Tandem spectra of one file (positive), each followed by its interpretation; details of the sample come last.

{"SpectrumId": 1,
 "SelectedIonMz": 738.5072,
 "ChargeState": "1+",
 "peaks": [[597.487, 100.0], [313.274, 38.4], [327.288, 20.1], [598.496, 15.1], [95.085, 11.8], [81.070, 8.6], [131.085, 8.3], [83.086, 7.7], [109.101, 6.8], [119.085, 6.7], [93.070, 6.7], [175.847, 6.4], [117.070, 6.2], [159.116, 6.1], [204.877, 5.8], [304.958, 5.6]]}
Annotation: phosphatidylethanolamine; PE 36:5; C41H72NO8P; [M+H]+. Only the total of carbons and double bonds is known. RT 587 s. CE 30.

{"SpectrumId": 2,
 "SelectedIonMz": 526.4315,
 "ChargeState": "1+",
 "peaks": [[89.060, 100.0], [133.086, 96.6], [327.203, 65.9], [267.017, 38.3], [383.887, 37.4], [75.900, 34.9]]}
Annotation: Ion C27H60NO8+, likely [M+NH4]+ of C27H56O8; structure open. Likely class: Organooxygen compounds. RT 587 s. CE 30.
Candidates for C27H56O8 [M+NH4]+, with the chance of each: CCCCCCCCCCCCCOCCOCCOCCOCCOCCOCCOCCO: 0.30 | CC(C)CCCCCCCCCCOCCOCCOCCOCCOCCOCCOCCO: 0.07 | CCCCCCCCCCCC(C)OCCOCCOCCOCCOCCOCCOCCO (in silico): 0.04 | not listed: 0.59

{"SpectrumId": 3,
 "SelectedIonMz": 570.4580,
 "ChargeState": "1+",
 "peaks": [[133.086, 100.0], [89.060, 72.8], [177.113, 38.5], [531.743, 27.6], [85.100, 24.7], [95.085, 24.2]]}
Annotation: Ion C29H64NO9+, likely [M+NH4]+ of C29H60O9; structure open. Likely class: Organooxygen compounds. RT 588 s. CE 30.
Candidates for C29H60O9 [M+NH4]+, with the chance of each: CCCCCCCCCCCCCOCCOCCOCCOCCOCCOCCOCCOCCO: 0.30 | CC(C)CCCCCCCCCCOCCOCCOCCOCCOCCOCCOCCOCCO: 0.07 | not listed: 0.63

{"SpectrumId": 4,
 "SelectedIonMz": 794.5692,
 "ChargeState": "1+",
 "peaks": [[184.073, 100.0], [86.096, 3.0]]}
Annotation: Ion C45H81NO8P+, likely [M+H]+ of C45H80NO8P; structure open. Likely class: Glycerophospholipids. RT 588 s. CE 30.

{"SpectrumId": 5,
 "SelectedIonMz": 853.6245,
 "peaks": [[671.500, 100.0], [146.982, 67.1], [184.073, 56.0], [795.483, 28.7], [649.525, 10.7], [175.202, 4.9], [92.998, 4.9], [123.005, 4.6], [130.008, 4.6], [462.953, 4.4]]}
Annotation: No confident match or formula. RT 589 s. CE 30.

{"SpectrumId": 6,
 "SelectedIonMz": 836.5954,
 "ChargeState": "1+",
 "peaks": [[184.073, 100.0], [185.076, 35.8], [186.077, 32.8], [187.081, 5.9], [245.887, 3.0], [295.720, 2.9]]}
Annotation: No confident match or formula. RT 589 s. CE 30.

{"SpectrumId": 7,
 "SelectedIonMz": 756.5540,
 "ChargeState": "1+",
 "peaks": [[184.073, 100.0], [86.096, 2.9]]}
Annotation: phosphatidylcholine; PC 34:3; C42H78NO8P; [M+H]+. RT 590 s. CE 30.

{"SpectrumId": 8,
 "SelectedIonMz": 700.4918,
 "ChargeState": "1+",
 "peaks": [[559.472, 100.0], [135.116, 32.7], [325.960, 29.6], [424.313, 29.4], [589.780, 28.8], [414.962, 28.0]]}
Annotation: [M+H]+ of PE 33:3, C38H70NO8P (rule-based lipid annotation). Only the total of carbons and double bonds is known. RT 590 s. CE 30.

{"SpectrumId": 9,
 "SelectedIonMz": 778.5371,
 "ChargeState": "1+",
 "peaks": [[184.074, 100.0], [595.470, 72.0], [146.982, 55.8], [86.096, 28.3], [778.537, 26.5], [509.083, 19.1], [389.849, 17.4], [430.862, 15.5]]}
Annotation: Ion formula C42H78NNaO8P+; adduct and structure open. Likely class: Glycerophospholipids. RT 590 s. CE 30.

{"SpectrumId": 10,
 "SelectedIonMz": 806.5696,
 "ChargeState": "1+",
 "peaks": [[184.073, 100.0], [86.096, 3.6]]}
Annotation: Lipid PC 38:6 (C46H80NO8P, [M+H]+); chains and positions are not fixed. RT 591 s. CE 30.

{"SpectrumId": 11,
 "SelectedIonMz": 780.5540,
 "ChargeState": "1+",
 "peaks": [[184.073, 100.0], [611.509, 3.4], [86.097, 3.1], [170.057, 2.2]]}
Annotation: Lipid: PC 36:5 (C44H78NO8P, [M+H]+). RT 591 s. CE 30.

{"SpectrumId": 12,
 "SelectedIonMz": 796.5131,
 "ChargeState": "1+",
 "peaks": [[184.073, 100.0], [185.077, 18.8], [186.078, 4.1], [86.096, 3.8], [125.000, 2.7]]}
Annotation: Ion formula C43H75NO10P+; adduct and structure open. Likely class: Glycerophospholipids. RT 592 s. CE 30.
Candidates for C43H75NO10P [M]+, with the chance of each: CCCc1cc(C)c(CCCCCCCCC(=O)OCC(COP(=O)(O)OCC[N+](C)(C)C)OC(=O)CCCCCCCCc2oc(CCC)c(C)c2C)o1 (in silico): 0.06 | CCCc1cc(C)c(CCCCCCCCC(=O)OC(COC(=O)CCCCCCCCc2oc(CCC)c(C)c2C)COP(=O)(O)OCC[N+](C)(C)C)o1 (in silico): 0.05 | not listed: 0.89

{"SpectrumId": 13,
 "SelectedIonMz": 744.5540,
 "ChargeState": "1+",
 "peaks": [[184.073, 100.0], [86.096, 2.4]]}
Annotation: Ion C41H79NO8P+, likely [M+H]+ of C41H78NO8P; structure open. Likely class: Glycerophospholipids. RT 593 s. CE 30.

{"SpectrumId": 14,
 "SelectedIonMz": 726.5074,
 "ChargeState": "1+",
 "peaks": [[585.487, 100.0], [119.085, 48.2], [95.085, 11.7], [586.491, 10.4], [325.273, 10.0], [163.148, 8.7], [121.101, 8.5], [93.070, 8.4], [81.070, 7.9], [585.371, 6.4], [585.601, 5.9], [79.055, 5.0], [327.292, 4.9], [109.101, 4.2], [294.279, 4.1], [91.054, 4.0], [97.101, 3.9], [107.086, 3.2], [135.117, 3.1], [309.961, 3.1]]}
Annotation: Lipid: PE 35:4 (C40H72NO8P, [M+H]+). RT 595 s. CE 30.

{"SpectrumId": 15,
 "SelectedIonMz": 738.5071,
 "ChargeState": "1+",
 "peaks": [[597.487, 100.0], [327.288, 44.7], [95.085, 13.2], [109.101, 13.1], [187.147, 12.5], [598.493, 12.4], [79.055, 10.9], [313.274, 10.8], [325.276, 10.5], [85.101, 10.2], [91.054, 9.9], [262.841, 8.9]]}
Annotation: PE 36:5, C41H72NO8P, [M+H]+; phosphatidylethanolamine by its class-specific fragments. Sum composition; the individual chains are not resolved. RT 595 s. CE 30.

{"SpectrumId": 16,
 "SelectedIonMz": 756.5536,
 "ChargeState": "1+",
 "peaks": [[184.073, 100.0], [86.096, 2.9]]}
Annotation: Ion C42H79NO8P+, likely [M+H]+ of C42H78NO8P; structure open. Likely class: Glycerophospholipids. RT 596 s. CE 30.

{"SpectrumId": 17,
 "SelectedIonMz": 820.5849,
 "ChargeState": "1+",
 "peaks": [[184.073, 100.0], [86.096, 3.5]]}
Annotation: Ion C47H83NO8P+, likely [M+H]+ of C47H82NO8P; structure open. Likely class: Glycerophospholipids. RT 596 s. CE 30.

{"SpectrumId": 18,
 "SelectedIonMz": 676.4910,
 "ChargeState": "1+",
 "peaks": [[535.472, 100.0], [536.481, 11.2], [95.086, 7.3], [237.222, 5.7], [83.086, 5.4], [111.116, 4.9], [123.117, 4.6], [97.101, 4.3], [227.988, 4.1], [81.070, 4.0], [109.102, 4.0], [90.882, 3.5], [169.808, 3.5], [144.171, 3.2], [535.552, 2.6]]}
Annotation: [M+H]+ of PE 31:1, C36H70NO8P (rule-based lipid annotation). RT 596 s. CE 30.

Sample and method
Sample origin: Caenorhabditis elegans
Mass spectrometer: Thermo Orbitrap ID-X Tribrid
Sample: genotype: wild type; time: day 1 adult; material: whole worms (day 1 adults); medium: NGM plates with OP50, 51 mM NaCl; method: positive mode lipidomics, C18; sample source: C.Elegans tissue
Data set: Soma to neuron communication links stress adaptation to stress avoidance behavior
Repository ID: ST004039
